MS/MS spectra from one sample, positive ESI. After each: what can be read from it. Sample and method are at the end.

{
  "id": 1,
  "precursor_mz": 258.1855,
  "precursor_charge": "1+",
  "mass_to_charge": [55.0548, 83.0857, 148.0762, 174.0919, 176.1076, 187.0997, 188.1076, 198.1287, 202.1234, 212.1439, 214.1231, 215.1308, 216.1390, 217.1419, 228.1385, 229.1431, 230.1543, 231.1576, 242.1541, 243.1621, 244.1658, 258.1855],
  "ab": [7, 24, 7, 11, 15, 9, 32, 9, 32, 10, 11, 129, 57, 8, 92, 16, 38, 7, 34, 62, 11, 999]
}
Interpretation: Ion formula C17H24NO+; adduct and structure open. Elutes at 5.4 min.
Peak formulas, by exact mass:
258.1855 = C17H24NO+ (precursor)
243.1621 = C16H21NO+•
242.1541 = C16H20NO+
230.1543 = C15H20NO+
228.1385 = C15H18NO+
216.1390 = C14H18NO+
215.1308 = C14H17NO+•
214.1231 = C14H16NO+
212.1439 = C15H18N+
202.1234 = C13H16NO+
198.1287 = C14H16N+
188.1076 = C12H14NO+
176.1076 = C11H14NO+
174.0919 = C11H12NO+
148.0762 = C9H10NO+
83.0857 = C6H11+
55.0548 = C4H7+

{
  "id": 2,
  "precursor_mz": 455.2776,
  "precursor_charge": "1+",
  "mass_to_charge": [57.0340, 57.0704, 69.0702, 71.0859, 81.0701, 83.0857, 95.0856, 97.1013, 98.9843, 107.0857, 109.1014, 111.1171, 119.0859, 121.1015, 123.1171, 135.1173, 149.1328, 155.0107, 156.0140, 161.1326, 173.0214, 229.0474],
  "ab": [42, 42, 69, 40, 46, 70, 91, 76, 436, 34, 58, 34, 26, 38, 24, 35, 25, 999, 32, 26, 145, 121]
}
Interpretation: Ion formula C21H44O8P+; adduct and structure open. Elutes at 5.2 min.
Peak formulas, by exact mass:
229.0474 = C6H14O7P+
173.0214 = C3H10O6P+
155.0107 = C3H8O5P+
109.1014 = C8H13+
98.9843 = H4O4P+
97.1013 = C7H13+
95.0856 = C7H11+
83.0857 = C6H11+
81.0701 = C6H9+
71.0859 = C5H11+
69.0702 = C5H9+
57.0704 = C4H9+
57.0340 = C3H5O+

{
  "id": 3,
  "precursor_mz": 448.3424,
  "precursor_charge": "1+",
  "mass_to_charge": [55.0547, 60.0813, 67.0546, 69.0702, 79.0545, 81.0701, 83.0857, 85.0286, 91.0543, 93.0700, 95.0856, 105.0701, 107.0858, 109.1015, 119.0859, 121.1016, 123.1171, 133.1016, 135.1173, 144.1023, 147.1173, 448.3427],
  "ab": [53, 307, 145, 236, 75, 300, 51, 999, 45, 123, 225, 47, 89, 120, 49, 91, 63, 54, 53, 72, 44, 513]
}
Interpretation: Lipid CAR 20:4 (C27H45NO4, [M+H]+), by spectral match. Elutes at 5.2 min.
Peak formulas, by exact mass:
448.3427 = C27H46NO4+ (precursor)
147.1173 = C11H15+
144.1023 = C7H14NO2+
135.1173 = C10H15+
133.1016 = C10H13+
123.1171 = C9H15+
121.1016 = C9H13+
119.0859 = C9H11+
109.1015 = C8H13+
107.0858 = C8H11+
105.0701 = C8H9+
95.0856 = C7H11+
93.0700 = C7H9+
91.0543 = C7H7+
85.0286 = C4H5O2+
83.0857 = C6H11+
81.0701 = C6H9+
79.0545 = C6H7+
69.0702 = C5H9+
67.0546 = C5H7+
60.0813 = C3H10N+
55.0547 = C4H7+

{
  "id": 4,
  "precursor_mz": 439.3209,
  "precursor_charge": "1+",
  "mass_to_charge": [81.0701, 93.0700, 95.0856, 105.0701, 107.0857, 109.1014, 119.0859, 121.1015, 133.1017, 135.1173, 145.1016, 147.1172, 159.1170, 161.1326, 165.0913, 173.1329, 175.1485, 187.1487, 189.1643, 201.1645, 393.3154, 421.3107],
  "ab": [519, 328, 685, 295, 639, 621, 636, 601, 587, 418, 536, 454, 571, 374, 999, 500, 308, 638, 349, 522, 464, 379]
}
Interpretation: Level 3: related to the [M+H-H2O]+ ion of 3-Hydroxy-11-ursen-28,13-olide, CC1CCC23CCC4(C)C5(C)CCC6C(C)(C)C(O)CCC6(C)C5C=CC4(OC2=O)C3C1C, with +O -CH2 (+1.9793 Da). That gives C29H43O3+. Treat the relationship as a lead only. Elutes at 5.3 min.
Peak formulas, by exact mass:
393.3154 = C28H41O+
201.1645 = C15H21+
189.1643 = C14H21+
187.1487 = C14H19+
175.1485 = C13H19+
173.1329 = C13H17+
161.1326 = C12H17+
159.1170 = C12H15+
147.1172 = C11H15+
145.1016 = C11H13+
135.1173 = C10H15+
133.1017 = C10H13+
121.1015 = C9H13+
119.0859 = C9H11+
109.1014 = C8H13+
107.0857 = C8H11+
105.0701 = C8H9+
95.0856 = C7H11+
93.0700 = C7H9+
81.0701 = C6H9+

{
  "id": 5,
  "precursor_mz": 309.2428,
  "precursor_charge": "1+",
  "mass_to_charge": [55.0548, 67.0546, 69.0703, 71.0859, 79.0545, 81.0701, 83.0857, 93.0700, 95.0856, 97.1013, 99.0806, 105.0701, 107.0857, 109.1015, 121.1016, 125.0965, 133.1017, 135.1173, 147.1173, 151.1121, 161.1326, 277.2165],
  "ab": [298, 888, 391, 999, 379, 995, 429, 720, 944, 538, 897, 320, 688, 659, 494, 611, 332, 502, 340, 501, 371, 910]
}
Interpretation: Ion formula C19H33O3+; adduct and structure open. Likely class: Fatty Acyls. Elutes at 5.2 min.
Peak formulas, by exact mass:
277.2165 = C18H29O2+
161.1326 = C12H17+
151.1121 = C10H15O+
147.1173 = C11H15+
135.1173 = C10H15+
133.1017 = C10H13+
125.0965 = C8H13O+
121.1016 = C9H13+
109.1015 = C8H13+
107.0857 = C8H11+
105.0701 = C8H9+
99.0806 = C6H11O+
97.1013 = C7H13+
95.0856 = C7H11+
93.0700 = C7H9+
83.0857 = C6H11+
81.0701 = C6H9+
79.0545 = C6H7+
71.0859 = C5H11+
69.0703 = C5H9+
67.0546 = C5H7+
55.0548 = C4H7+

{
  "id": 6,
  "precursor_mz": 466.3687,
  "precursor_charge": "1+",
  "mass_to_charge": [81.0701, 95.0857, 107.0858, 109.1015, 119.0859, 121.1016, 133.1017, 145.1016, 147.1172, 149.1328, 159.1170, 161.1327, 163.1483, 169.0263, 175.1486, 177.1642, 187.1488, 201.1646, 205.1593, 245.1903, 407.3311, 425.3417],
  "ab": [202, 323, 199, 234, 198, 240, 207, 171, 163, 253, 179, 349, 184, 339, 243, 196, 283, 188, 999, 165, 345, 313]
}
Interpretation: Tentative composition C31H48NO2+. Another ion of the same compound would help confirm this. Elutes at 5.4 min.
Peak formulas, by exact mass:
425.3417 = C29H45O2+
407.3311 = C29H43O+
245.1903 = C17H25O+
205.1593 = C14H21O+
201.1646 = C15H21+
187.1488 = C14H19+
177.1642 = C13H21+
175.1486 = C13H19+
163.1483 = C12H19+
161.1327 = C12H17+
159.1170 = C12H15+
149.1328 = C11H17+
147.1172 = C11H15+
145.1016 = C11H13+
133.1017 = C10H13+
121.1016 = C9H13+
119.0859 = C9H11+
109.1015 = C8H13+
107.0858 = C8H11+
95.0857 = C7H11+
81.0701 = C6H9+

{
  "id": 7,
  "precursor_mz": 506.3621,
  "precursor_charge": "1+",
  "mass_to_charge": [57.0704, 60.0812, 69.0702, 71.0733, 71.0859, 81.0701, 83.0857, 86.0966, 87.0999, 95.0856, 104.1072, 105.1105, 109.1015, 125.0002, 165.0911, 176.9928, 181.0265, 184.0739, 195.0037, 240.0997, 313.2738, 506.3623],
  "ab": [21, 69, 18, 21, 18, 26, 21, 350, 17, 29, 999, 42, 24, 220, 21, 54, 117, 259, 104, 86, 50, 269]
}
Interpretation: Likely formula C26H52NO6P ([M+H]+, ion C26H53NO6P+). Elutes at 5.3 min.
Peak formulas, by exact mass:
506.3623 = C26H53NO6P+ (precursor)
313.2738 = C19H37O3+
240.0997 = C8H19NO5P+
184.0739 = C5H15NO4P+
181.0265 = C5H10O5P+
125.0002 = C2H6O4P+
104.1072 = C5H14NO+
86.0966 = C5H12N+
60.0812 = C3H10N+

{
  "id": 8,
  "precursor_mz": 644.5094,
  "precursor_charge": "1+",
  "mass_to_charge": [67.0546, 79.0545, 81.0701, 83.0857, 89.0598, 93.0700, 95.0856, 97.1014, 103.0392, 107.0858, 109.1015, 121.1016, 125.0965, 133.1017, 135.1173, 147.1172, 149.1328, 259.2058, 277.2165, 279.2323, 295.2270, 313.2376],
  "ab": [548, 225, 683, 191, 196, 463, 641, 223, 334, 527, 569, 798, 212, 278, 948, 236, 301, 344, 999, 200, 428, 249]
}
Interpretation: Likely formula C36H66O8 ([M+NH4]+, ion C36H70NO8+). Likely class: Fatty Acyls. Elutes at 5.3 min.
Peak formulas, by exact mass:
313.2376 = C18H33O4+
295.2270 = C18H31O3+
279.2323 = C18H31O2+
277.2165 = C18H29O2+
259.2058 = C18H27O+
149.1328 = C11H17+
147.1172 = C11H15+
135.1173 = C10H15+
133.1017 = C10H13+
125.0965 = C8H13O+
121.1016 = C9H13+
109.1015 = C8H13+
107.0858 = C8H11+
103.0392 = C4H7O3+
97.1014 = C7H13+
95.0856 = C7H11+
93.0700 = C7H9+
83.0857 = C6H11+
81.0701 = C6H9+
79.0545 = C6H7+
67.0546 = C5H7+

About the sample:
Source: Mus musculus
Instrument: Q-Exactive
Genotype: Apoe knockout
Material: feces
Data set: ApoEKO IHC mousegut
MassIVE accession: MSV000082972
